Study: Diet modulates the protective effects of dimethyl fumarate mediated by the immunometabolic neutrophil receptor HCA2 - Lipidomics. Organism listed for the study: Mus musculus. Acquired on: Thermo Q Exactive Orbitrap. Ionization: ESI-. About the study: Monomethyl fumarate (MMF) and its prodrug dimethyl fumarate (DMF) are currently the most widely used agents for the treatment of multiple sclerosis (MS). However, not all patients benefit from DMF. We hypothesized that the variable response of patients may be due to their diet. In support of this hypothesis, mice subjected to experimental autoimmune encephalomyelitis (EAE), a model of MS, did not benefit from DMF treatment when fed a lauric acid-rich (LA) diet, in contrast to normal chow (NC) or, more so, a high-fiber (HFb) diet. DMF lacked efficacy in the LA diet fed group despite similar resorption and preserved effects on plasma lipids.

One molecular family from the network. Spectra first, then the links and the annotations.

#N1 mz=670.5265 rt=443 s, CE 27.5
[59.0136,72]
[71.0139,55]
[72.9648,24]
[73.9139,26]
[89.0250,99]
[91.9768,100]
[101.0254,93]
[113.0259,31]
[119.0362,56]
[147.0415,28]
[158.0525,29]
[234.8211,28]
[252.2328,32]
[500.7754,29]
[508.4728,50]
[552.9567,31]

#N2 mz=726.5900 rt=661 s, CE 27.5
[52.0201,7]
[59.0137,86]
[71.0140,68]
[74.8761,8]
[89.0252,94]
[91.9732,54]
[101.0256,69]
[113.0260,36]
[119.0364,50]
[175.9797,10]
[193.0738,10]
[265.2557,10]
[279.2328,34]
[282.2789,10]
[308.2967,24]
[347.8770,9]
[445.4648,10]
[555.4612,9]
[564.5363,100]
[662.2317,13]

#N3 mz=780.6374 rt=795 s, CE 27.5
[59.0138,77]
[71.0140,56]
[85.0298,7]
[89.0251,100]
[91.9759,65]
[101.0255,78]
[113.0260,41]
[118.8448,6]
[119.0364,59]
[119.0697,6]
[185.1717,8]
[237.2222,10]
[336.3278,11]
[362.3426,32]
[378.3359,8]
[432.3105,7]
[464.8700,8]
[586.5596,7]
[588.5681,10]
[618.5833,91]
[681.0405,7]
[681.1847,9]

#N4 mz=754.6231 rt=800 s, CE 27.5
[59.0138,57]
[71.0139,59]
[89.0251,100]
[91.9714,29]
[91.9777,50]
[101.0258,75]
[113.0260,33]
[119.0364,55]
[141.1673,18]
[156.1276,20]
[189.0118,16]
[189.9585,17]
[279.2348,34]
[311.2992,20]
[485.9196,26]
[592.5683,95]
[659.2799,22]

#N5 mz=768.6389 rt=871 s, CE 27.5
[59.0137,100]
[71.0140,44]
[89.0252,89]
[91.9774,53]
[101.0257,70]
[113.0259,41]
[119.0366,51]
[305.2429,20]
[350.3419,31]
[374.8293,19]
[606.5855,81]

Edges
N5 to N3: +11.9985, +C
N2 to N5: +42.0489, +C3H6
N1 to N5: +98.1124, +C7H14
N4 to N5: +14.0157, +CH2

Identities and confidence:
N5: Likely formula C45H87NO8 ([M-H]-, ion C45H86NO8-).
N3: Likely formula C46H87NO8 ([M-H]-, ion C46H86NO8-). Likely class: Sphingolipids.
N2: Fragments: 564.5363 C36H70NO3-, 89.0252 C3H5O3-, 59.0137 C2H3O2-. Lipid HexCer 36:1;O2 (C42H81NO8, [M-H]-); chains and positions are not fixed.
N1: Peaks explained: 119.0362 C4H7O4-, 101.0254 C4H5O3-, 89.0250 C3H5O3-, 59.0136 C2H3O2-. The ion is C38H72NO8-.
N4: Fragments: 592.5683 C38H74NO3-, 101.0258 C4H5O3-, 89.0251 C3H5O3-, 71.0139 C3H3O2-. Lipid HexCer 38:1;O2 (C44H85NO8, [M-H]-); chains and positions are not fixed.
